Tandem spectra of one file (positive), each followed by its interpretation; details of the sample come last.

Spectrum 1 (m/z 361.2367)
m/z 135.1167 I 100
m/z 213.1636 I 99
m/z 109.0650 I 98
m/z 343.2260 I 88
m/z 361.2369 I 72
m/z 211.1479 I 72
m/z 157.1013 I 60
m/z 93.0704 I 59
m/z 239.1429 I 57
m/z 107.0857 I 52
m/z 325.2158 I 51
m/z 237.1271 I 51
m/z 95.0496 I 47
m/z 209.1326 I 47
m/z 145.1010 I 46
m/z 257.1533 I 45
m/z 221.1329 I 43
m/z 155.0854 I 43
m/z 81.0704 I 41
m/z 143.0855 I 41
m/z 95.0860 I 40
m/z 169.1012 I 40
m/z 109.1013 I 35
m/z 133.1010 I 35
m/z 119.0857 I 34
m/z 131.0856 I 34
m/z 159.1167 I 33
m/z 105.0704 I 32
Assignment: Composition C22H33O4+; not identified further. Estimated probability 1.00. It comes off at 9.7 min.
Peak assignments: 81.0704: C6H9+; 93.0704: C7H9+; 95.0496: C6H7O+; 95.0860: C7H11+; 105.0704: C8H9+; 107.0857: C8H11+; 109.0650: C7H9O+; 109.1013: C8H13+; 119.0857: C9H11+; 131.0856: C10H11+; 133.1010: C10H13+; 135.1167: C10H15+; 143.0855: C11H11+; 145.1010: C11H13+; 155.0854: C12H11+; 157.1013: C12H13+; 159.1167: C12H15+; 169.1012: C13H13+; 211.1479: C16H19+; 213.1636: C16H21+; 257.1533: C17H21O2+; 325.2158: C22H29O2+ (loss of 2 H2O); 361.2369: C22H33O4+ (precursor)

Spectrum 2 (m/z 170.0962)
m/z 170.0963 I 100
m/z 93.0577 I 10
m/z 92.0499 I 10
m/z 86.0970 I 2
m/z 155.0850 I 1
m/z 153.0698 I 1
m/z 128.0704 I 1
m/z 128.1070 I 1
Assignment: Composition C12H12N+; not identified further. Class: Benzene and substituted derivatives. Estimated probability 1.00. It comes off at 9.7 min.
Peak assignments: 92.0499: C6H6N+ (loss of C6H6); 93.0577: C6H7N+•; 153.0698: C12H9+ (loss of NH3); 170.0963: C12H12N+ (precursor)

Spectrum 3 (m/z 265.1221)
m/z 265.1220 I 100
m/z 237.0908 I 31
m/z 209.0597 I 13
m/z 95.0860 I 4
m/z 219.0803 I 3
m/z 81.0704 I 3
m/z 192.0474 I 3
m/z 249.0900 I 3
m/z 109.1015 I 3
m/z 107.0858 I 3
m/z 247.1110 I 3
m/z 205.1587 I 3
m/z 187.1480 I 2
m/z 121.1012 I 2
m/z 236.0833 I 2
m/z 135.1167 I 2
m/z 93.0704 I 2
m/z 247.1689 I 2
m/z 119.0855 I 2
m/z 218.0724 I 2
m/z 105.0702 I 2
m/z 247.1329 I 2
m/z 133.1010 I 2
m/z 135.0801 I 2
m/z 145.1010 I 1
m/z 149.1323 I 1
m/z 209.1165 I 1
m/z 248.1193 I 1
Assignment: Composition C18H17O2+; not identified further. Estimated probability 0.99. It comes off at 9.7 min.
Peak assignments: 81.0704: C6H9+; 93.0704: C7H9+; 95.0860: C7H11+; 105.0702: C8H9+; 107.0858: C8H11+; 119.0855: C9H11+; 133.1010: C10H13+; 135.0801: C9H11O+; 145.1010: C11H13+; 209.0597: C14H9O2+ (loss of C4H8); 219.0803: C16H11O+ (loss of C2H6O); 237.0908: C16H13O2+ (loss of C2H4); 265.1220: C18H17O2+ (precursor)

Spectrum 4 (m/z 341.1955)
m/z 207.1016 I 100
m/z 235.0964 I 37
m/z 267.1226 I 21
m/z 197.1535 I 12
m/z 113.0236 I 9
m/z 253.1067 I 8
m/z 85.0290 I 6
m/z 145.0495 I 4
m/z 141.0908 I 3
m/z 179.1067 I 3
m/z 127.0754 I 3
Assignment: Likely formula C18H28O6 ([M+H]+, ion C18H29O6+). Estimated probability 0.90. It comes off at 9.8 min.
Peak assignments: 85.0290: C4H5O2+; 113.0236: C5H5O3+; 145.0495: C6H9O4+; 197.1535: C12H21O2+; 207.1016: C12H15O3+; 253.1067: C13H17O5+ (loss of C5H12O); 267.1226: C14H19O5+ (loss of C4H10O)

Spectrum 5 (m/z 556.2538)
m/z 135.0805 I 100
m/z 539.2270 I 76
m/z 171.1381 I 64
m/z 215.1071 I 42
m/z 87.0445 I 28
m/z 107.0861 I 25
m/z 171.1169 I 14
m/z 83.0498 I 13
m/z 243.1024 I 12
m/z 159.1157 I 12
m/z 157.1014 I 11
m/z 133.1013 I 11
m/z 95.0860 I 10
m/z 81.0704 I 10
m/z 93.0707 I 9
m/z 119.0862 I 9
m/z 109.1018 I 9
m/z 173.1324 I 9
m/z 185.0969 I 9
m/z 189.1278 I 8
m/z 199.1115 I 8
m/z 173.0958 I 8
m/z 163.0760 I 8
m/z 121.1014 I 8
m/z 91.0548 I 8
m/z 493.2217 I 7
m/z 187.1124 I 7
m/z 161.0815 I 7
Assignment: Ion formula probably C30H38NO9+. Another ion of the same compound would help confirm this. Estimated probability 0.54. It comes off at 9.8 min.
Peak assignments: 81.0704: C6H9+; 83.0498: C5H7O+; 87.0445: C4H7O2+; 91.0548: C7H7+; 93.0707: C7H9+; 95.0860: C7H11+; 107.0861: C8H11+; 109.1018: C8H13+; 119.0862: C9H11+; 121.1014: C9H13+; 133.1013: C10H13+; 135.0805: C9H11O+; 157.1014: C12H13+; 161.0815: C7H13O4+; 163.0760: C10H11O2+; 171.1169: C13H15+; 171.1381: C10H19O2+; 173.0958: C12H13O+; 173.1324: C13H17+; 185.0969: C13H13O+; 187.1124: C13H15O+; 189.1278: C13H17O+; 199.1115: C14H15O+; 215.1071: C14H15O2+; 243.1024: C15H15O3+; 493.2217: C29H33O7+ (loss of CH5NO2); 539.2270: C30H35O9+ (loss of NH3)

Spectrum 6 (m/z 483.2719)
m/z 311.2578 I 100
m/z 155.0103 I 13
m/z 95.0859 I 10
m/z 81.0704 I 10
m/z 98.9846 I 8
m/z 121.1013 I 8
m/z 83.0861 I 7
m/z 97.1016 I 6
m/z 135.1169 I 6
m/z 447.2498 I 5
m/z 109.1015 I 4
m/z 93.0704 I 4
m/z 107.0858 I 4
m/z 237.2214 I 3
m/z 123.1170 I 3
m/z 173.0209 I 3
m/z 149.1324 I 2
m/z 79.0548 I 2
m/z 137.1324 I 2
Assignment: Likely formula C22H43O9P ([M+H]+, ion C22H44O9P+). Estimated probability 0.98. It comes off at 9.8 min.
Peak assignments: 81.0704: C6H9+; 83.0861: C6H11+; 93.0704: C7H9+; 95.0859: C7H11+; 97.1016: C7H13+; 98.9846: H4O4P+; 109.1015: C8H13+; 121.1013: C9H13+; 135.1169: C10H15+; 155.0103: C3H8O5P+; 311.2578: C19H35O3+

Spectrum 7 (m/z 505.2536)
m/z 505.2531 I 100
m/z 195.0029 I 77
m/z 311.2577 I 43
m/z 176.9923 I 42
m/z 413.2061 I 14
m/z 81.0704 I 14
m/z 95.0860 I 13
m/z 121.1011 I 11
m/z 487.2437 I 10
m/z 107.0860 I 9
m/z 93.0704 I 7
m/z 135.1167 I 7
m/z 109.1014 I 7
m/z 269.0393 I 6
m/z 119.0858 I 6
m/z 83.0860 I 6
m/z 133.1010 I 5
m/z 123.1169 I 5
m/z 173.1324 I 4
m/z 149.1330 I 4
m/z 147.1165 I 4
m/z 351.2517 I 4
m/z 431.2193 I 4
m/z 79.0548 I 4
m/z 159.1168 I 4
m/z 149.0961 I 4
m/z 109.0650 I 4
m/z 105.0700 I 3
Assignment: Lipid LPG 16:1 (C22H43O9P, [M+Na]+); chains and positions are not fixed. Estimated probability 0.93. It comes off at 9.8 min.
Peak assignments: 79.0548: C6H7+; 81.0704: C6H9+; 83.0860: C6H11+; 93.0704: C7H9+; 95.0860: C7H11+; 105.0700: C8H9+; 107.0860: C8H11+; 109.0650: C7H9O+; 109.1014: C8H13+; 119.0858: C9H11+; 121.1011: C9H13+; 123.1169: C9H15+; 133.1010: C10H13+; 135.1167: C10H15+; 147.1165: C11H15+; 149.0961: C10H13O+; 149.1330: C11H17+; 159.1168: C12H15+; 173.1324: C13H17+; 176.9923: C3H7NaO5P+; 195.0029: C3H9NaO6P+; 311.2577: C19H35O3+; 351.2517: C19H36NaO4+; 413.2061: C19H35NaO6P+ (loss of C3H8O3); 431.2193: C21H36O7P+ (loss of CH7NaO2); 487.2437: C22H41NaO8P+ (loss of H2O); 505.2531: C22H43NaO9P+ (precursor)

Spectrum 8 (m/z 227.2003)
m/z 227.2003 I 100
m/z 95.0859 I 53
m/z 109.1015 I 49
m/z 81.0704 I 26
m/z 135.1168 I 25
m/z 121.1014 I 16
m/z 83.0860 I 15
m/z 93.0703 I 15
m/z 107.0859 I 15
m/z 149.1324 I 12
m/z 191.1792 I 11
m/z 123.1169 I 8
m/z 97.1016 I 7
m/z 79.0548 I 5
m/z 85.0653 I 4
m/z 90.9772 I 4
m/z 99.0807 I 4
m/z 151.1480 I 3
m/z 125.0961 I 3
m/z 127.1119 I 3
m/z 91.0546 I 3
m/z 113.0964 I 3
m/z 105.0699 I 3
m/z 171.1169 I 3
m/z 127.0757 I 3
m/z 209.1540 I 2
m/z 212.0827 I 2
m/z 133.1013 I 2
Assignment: Likely formula C14H26O2 ([M+H]+, ion C14H27O2+). Estimated probability 0.91. It comes off at 9.8 min.
Structure candidates for C14H26O2 [M+H]+, most likely first: 14-hydroxytetradec-9-en-2-one, CC(=O)CCCCCCC=CCCCCO 0.12; something else 0.88
Peak assignments: 79.0548: C6H7+; 81.0704: C6H9+; 83.0860: C6H11+; 85.0653: C5H9O+; 91.0546: C7H7+; 93.0703: C7H9+; 95.0859: C7H11+; 97.1016: C7H13+; 99.0807: C6H11O+; 105.0699: C8H9+; 107.0859: C8H11+; 109.1015: C8H13+; 113.0964: C7H13O+; 121.1014: C9H13+; 123.1169: C9H15+; 125.0961: C8H13O+; 127.0757: C7H11O2+; 127.1119: C8H15O+; 149.1324: C11H17+ (loss of C3H10O2); 151.1480: C11H19+ (loss of C3H8O2); 191.1792: C14H23+ (loss of 2 H2O); 227.2003: C14H27O2+ (precursor)

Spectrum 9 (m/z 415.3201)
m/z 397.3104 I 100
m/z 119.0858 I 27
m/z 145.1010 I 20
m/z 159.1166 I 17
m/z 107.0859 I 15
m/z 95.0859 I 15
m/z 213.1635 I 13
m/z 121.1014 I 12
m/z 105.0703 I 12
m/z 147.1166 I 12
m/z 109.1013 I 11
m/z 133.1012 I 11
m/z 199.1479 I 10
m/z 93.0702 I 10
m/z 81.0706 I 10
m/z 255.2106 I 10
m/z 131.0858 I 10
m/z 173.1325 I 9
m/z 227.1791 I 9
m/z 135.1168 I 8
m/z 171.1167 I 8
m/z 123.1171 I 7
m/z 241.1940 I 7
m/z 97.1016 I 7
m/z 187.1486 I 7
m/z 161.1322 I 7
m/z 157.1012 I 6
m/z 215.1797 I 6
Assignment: Composition C27H43O3+; not identified further. Class: Steroids and steroid derivatives. Estimated probability 1.00. It comes off at 9.9 min.
Peak assignments: 81.0706: C6H9+; 93.0702: C7H9+; 95.0859: C7H11+; 97.1016: C7H13+; 105.0703: C8H9+; 107.0859: C8H11+; 109.1013: C8H13+; 119.0858: C9H11+; 121.1014: C9H13+; 123.1171: C9H15+; 131.0858: C10H11+; 133.1012: C10H13+; 135.1168: C10H15+; 145.1010: C11H13+; 147.1166: C11H15+; 157.1012: C12H13+; 159.1166: C12H15+; 161.1322: C12H17+; 171.1167: C13H15+; 173.1325: C13H17+; 187.1486: C14H19+; 199.1479: C15H19+; 213.1635: C16H21+; 215.1797: C16H23+; 227.1791: C17H23+; 255.2106: C19H27+; 397.3104: C27H41O2+ (loss of H2O)

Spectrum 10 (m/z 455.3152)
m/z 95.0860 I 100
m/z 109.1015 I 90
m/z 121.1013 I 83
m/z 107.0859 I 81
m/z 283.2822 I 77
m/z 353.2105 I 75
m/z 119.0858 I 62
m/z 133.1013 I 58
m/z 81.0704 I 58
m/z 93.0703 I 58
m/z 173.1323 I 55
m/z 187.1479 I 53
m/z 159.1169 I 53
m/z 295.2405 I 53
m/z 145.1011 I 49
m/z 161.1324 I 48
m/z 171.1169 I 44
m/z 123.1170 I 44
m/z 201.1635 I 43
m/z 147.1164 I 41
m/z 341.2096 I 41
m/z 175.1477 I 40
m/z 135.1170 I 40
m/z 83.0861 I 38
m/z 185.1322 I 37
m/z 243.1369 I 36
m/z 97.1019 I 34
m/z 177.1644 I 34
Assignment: Composition C29H43O4+; not identified further. Estimated probability 0.98. It comes off at 9.9 min.
Peak assignments: 81.0704: C6H9+; 83.0861: C6H11+; 93.0703: C7H9+; 95.0860: C7H11+; 97.1019: C7H13+; 107.0859: C8H11+; 109.1015: C8H13+; 119.0858: C9H11+; 121.1013: C9H13+; 123.1170: C9H15+; 133.1013: C10H13+; 135.1170: C10H15+; 145.1011: C11H13+; 147.1164: C11H15+; 159.1169: C12H15+; 161.1324: C12H17+; 171.1169: C13H15+; 173.1323: C13H17+; 175.1477: C13H19+; 177.1644: C13H21+; 185.1322: C14H17+; 187.1479: C14H19+; 201.1635: C15H21+

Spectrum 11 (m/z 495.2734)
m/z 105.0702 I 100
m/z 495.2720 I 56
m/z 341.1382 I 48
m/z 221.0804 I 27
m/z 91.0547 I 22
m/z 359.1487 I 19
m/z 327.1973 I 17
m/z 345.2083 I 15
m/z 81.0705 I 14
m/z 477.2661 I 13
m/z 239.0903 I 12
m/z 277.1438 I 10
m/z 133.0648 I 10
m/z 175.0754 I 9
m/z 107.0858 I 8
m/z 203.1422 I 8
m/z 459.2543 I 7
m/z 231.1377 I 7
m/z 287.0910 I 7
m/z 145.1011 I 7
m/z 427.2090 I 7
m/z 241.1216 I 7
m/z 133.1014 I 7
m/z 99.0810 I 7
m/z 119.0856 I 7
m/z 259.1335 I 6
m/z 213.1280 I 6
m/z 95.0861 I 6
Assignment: Composition C30H39O6+; not identified further. Estimated probability 0.97. It comes off at 9.9 min.
Peak assignments: 81.0705: C6H9+; 91.0547: C7H7+; 95.0861: C7H11+; 99.0810: C6H11O+; 105.0702: C8H9+; 107.0858: C8H11+; 119.0856: C9H11+; 133.0648: C9H9O+; 133.1014: C10H13+; 145.1011: C11H13+; 175.0754: C11H11O2+; 213.1280: C15H17O+; 221.0804: C12H13O4+; 231.1377: C15H19O2+; 259.1335: C16H19O3+; 277.1438: C16H21O4+; 287.0910: C16H15O5+; 341.1382: C20H21O5+; 359.1487: C20H23O6+; 459.2543: C30H35O4+ (loss of 2 H2O); 495.2720: C30H39O6+ (precursor)

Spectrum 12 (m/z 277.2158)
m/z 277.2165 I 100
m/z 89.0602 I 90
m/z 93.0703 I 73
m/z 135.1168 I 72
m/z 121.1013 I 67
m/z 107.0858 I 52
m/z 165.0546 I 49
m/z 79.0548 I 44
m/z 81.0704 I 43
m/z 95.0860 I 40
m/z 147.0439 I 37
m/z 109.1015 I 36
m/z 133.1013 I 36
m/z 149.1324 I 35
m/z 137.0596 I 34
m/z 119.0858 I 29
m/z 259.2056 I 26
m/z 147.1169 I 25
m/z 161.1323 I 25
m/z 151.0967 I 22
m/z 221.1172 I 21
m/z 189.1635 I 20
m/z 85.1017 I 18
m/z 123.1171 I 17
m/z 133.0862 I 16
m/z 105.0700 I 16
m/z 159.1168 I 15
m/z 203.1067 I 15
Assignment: Composition C18H29O2+; not identified further. Estimated probability 1.00. It comes off at 9.9 min.
Peak assignments: 79.0548: C6H7+; 81.0704: C6H9+; 85.1017: C6H13+; 93.0703: C7H9+; 95.0860: C7H11+; 105.0700: C8H9+; 107.0858: C8H11+; 109.1015: C8H13+; 119.0858: C9H11+; 121.1013: C9H13+; 123.1171: C9H15+; 133.1013: C10H13+; 135.1168: C10H15+; 137.0596: C8H9O2+; 147.1169: C11H15+; 149.1324: C11H17+; 159.1168: C12H15+; 161.1323: C12H17+; 189.1635: C14H21+ (loss of C4H8O2); 259.2056: C18H27O+ (loss of H2O); 277.2165: C18H29O2+ (precursor)

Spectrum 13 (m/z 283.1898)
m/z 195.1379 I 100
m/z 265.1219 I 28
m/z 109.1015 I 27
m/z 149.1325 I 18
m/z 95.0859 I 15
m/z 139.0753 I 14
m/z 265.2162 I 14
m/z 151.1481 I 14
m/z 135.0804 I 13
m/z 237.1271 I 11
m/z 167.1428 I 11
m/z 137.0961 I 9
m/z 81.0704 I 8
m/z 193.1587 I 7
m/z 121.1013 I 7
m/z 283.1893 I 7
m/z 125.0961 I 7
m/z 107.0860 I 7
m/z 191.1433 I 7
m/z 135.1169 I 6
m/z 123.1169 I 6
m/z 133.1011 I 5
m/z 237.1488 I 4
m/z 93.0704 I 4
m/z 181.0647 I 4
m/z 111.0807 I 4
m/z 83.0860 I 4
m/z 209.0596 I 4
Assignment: Likely formula C16H26O4 ([M+H]+, ion C16H27O4+). Estimated probability 0.92. It comes off at 10.0 min.
Peak assignments: 81.0704: C6H9+; 93.0704: C7H9+; 95.0859: C7H11+; 107.0860: C8H11+; 109.1015: C8H13+; 121.1013: C9H13+; 123.1169: C9H15+; 125.0961: C8H13O+; 133.1011: C10H13+; 135.0804: C9H11O+; 135.1169: C10H15+; 137.0961: C9H13O+; 139.0753: C8H11O2+; 149.1325: C11H17+; 151.1481: C11H19+; 167.1428: C11H19O+; 191.1433: C13H19O+ (loss of C3H8O3); 193.1587: C13H21O+ (loss of C3H6O3); 195.1379: C12H19O2+ (loss of C4H8O2); 237.1488: C14H21O3+ (loss of C2H6O); 283.1893: C16H27O4+ (precursor)

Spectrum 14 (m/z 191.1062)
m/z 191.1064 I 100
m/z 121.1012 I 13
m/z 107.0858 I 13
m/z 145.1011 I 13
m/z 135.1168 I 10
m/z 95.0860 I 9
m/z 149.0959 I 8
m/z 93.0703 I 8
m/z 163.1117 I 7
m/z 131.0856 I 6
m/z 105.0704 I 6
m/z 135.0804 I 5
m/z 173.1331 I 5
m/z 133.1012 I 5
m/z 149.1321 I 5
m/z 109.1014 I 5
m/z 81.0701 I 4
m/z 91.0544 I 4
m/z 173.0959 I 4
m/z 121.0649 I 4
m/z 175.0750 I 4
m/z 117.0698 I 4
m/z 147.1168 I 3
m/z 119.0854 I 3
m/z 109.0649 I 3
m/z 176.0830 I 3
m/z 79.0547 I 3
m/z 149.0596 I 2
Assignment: Composition C12H15O2+; not identified further. Estimated probability 1.00. It comes off at 10.0 min.
Peak assignments: 79.0547: C6H7+; 81.0701: C6H9+; 91.0544: C7H7+; 93.0703: C7H9+ (loss of C5H6O2); 95.0860: C7H11+ (loss of C5H4O2); 105.0704: C8H9+ (loss of C4H6O2); 107.0858: C8H11+ (loss of C4H4O2); 109.0649: C7H9O+ (loss of C5H6O); 109.1014: C8H13+ (loss of C4H2O2); 117.0698: C9H9+ (loss of C3H6O2); 119.0854: C9H11+ (loss of C3H4O2); 121.0649: C8H9O+ (loss of C4H6O); 121.1012: C9H13+ (loss of C3H2O2); 131.0856: C10H11+ (loss of C2H4O2); 133.1012: C10H13+ (loss of C2H2O2); 135.0804: C9H11O+ (loss of C3H4O); 135.1168: C10H15+ (loss of C2O2); 145.1011: C11H13+ (loss of CH2O2); 147.1168: C11H15+ (loss of CO2); 149.0596: C9H9O2+ (loss of C3H6); 149.0959: C10H13O+ (loss of C2H2O); 163.1117: C11H15O+ (loss of CO); 173.0959: C12H13O+ (loss of H2O); 175.0750: C11H11O2+ (loss of CH4); 176.0830: C11H12O2+•; 191.1064: C12H15O2+ (precursor)

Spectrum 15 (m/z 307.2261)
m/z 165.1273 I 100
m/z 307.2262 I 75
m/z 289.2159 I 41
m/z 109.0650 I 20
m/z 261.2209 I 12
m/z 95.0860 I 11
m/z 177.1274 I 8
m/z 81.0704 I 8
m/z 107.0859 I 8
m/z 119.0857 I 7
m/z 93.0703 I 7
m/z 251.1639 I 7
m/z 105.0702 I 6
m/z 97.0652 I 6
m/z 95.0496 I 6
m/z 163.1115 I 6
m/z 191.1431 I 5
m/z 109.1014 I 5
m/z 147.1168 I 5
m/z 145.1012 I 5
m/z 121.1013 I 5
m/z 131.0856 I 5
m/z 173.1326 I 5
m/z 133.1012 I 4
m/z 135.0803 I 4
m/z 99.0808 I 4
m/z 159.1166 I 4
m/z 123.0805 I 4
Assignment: Composition C19H31O3+; not identified further. Estimated probability 1.00. It comes off at 10.0 min.
Peak assignments: 81.0704: C6H9+; 93.0703: C7H9+; 95.0496: C6H7O+; 95.0860: C7H11+; 97.0652: C6H9O+; 99.0808: C6H11O+; 105.0702: C8H9+; 107.0859: C8H11+; 109.0650: C7H9O+; 109.1014: C8H13+; 119.0857: C9H11+; 121.1013: C9H13+; 123.0805: C8H11O+; 131.0856: C10H11+; 133.1012: C10H13+; 135.0803: C9H11O+; 145.1012: C11H13+; 147.1168: C11H15+; 159.1166: C12H15+; 163.1115: C11H15O+; 165.1273: C11H17O+; 173.1326: C13H17+; 177.1274: C12H17O+; 191.1431: C13H19O+; 251.1639: C15H23O3+ (loss of C4H8); 261.2209: C18H29O+ (loss of CH2O2); 289.2159: C19H29O2+ (loss of H2O); 307.2262: C19H31O3+ (precursor)

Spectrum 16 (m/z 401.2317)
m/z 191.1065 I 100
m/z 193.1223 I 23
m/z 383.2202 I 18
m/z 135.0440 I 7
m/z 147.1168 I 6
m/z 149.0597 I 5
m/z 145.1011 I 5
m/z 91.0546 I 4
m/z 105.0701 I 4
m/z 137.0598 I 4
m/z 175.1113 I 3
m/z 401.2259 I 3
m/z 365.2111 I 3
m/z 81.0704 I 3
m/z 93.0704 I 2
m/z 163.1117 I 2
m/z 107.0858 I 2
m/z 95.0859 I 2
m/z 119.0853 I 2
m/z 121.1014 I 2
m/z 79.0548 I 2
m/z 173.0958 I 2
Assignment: Composition C24H33O5+; not identified further. Estimated probability 0.99. It comes off at 10.0 min.
Peak assignments: 91.0546: C7H7+; 135.0440: C8H7O2+; 145.1011: C11H13+; 147.1168: C11H15+; 149.0597: C9H9O2+; 191.1065: C12H15O2+; 193.1223: C12H17O2+

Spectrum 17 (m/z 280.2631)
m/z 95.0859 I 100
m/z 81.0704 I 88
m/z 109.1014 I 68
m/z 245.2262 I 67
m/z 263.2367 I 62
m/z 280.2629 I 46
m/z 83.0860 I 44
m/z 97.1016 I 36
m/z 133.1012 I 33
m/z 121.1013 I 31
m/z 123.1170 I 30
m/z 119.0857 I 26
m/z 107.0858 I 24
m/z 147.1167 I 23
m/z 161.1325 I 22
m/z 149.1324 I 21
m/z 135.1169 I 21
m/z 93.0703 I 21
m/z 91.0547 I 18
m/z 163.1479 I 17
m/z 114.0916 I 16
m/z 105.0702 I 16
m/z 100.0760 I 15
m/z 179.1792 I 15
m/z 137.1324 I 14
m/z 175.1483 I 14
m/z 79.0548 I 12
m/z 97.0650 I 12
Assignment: Composition C18H34NO+; not identified further. Class: Fatty Acyls. Estimated probability 0.99. It comes off at 10.0 min.
Peak assignments: 79.0548: C6H7+; 81.0704: C6H9+; 83.0860: C6H11+; 91.0547: C7H7+; 93.0703: C7H9+; 95.0859: C7H11+; 97.0650: C6H9O+; 97.1016: C7H13+; 100.0760: C5H10NO+; 105.0702: C8H9+; 107.0858: C8H11+; 109.1014: C8H13+; 114.0916: C6H12NO+; 119.0857: C9H11+; 121.1013: C9H13+; 123.1170: C9H15+; 133.1012: C10H13+; 135.1169: C10H15+; 137.1324: C10H17+; 147.1167: C11H15+; 149.1324: C11H17+; 163.1479: C12H19+; 179.1792: C13H23+; 245.2262: C18H29+ (loss of H2O + NH3); 263.2367: C18H31O+ (loss of NH3); 280.2629: C18H34NO+ (precursor)

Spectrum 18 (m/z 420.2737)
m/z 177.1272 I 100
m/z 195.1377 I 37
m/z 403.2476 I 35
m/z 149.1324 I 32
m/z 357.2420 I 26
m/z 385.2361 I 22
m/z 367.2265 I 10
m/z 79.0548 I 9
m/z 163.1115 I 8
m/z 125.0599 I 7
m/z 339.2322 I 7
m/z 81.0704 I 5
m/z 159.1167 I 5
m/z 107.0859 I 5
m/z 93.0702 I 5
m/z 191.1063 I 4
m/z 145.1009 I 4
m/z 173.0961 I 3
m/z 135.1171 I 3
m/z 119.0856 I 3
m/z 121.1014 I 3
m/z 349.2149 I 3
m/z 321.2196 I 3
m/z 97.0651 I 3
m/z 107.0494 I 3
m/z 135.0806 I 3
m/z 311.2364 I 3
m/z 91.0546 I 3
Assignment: Likely formula C24H34O5 ([M+NH4]+, ion C24H38NO5+). Estimated probability 1.00. It comes off at 10.1 min.
Structure candidates for C24H34O5 [M+NH4]+, most likely first: Dehydrocholic acid, CC(CCC(=O)O)C1CCC2C3C(=O)CC4CC(=O)CCC4(C)C3CC(=O)C12C 0.12; something else 0.88
Peak assignments: 79.0548: C6H7+; 81.0704: C6H9+; 93.0702: C7H9+; 107.0859: C8H11+; 125.0599: C7H9O2+; 149.1324: C11H17+; 159.1167: C12H15+; 163.1115: C11H15O+; 177.1272: C12H17O+; 191.1063: C12H15O2+; 195.1377: C12H19O2+; 339.2322: C23H31O2+ (loss of CH7NO3); 357.2420: C23H33O3+ (loss of CH5NO2); 367.2265: C24H31O3+ (loss of 2 H2O + NH3); 403.2476: C24H35O5+ (loss of NH3)

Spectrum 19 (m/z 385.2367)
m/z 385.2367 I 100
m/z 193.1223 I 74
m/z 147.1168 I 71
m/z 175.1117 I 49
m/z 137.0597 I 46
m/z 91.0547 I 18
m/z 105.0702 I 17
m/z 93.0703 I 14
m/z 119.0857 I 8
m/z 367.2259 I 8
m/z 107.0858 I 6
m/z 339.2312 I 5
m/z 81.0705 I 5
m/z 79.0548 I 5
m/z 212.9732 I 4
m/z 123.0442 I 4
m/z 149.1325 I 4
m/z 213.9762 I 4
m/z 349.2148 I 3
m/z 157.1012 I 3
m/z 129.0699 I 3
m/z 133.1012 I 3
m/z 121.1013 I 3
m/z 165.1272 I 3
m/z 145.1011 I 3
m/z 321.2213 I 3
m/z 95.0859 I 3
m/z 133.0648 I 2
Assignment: Composition C24H33O4+; not identified further. Estimated probability 1.00. Possibly an in-source product of scan 18. It comes off at 10.1 min.
Peak assignments: 79.0548: C6H7+; 81.0705: C6H9+; 91.0547: C7H7+; 93.0703: C7H9+; 105.0702: C8H9+; 107.0858: C8H11+; 119.0857: C9H11+; 121.1013: C9H13+; 123.0442: C7H7O2+; 129.0699: C10H9+; 133.1012: C10H13+; 137.0597: C8H9O2+; 145.1011: C11H13+; 147.1168: C11H15+; 149.1325: C11H17+; 157.1012: C12H13+; 165.1272: C11H17O+; 175.1117: C12H15O+; 193.1223: C12H17O2+; 385.2367: C24H33O4+ (precursor)

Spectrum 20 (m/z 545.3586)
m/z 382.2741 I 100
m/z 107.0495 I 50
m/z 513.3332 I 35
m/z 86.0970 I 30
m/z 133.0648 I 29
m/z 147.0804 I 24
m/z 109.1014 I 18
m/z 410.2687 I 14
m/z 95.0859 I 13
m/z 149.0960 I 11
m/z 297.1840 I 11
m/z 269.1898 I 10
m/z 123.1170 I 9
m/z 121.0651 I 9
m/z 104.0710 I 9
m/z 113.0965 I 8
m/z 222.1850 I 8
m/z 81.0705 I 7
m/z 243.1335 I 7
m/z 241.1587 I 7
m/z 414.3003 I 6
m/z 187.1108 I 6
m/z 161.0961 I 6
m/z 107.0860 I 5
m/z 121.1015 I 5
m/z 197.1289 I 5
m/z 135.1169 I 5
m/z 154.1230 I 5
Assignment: Likely formula C31H48N2O6 ([M+H]+, ion C31H49N2O6+). Estimated probability 0.93. It comes off at 10.1 min.
Peak assignments: 81.0705: C6H9+; 86.0970: C5H12N+; 95.0859: C7H11+; 104.0710: C4H10NO2+; 107.0495: C7H7O+; 107.0860: C8H11+; 109.1014: C8H13+; 113.0965: C7H13O+; 121.0651: C8H9O+; 121.1015: C9H13+; 123.1170: C9H15+; 133.0648: C9H9O+; 135.1169: C10H15+; 147.0804: C10H11O+; 149.0960: C10H13O+; 154.1230: C9H16NO+; 161.0961: C11H13O+; 197.1289: C10H17N2O2+; 222.1850: C14H24NO+; 241.1587: C17H21O+; 243.1335: C11H19N2O4+; 269.1898: C19H25O+; 382.2741: C25H36NO2+; 410.2687: C26H36NO3+; 414.3003: C26H40NO3+; 513.3332: C30H45N2O5+ (loss of CH4O)

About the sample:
Source given for the study: environmental samples
Mass spectrometer: Q Exactive
Preparation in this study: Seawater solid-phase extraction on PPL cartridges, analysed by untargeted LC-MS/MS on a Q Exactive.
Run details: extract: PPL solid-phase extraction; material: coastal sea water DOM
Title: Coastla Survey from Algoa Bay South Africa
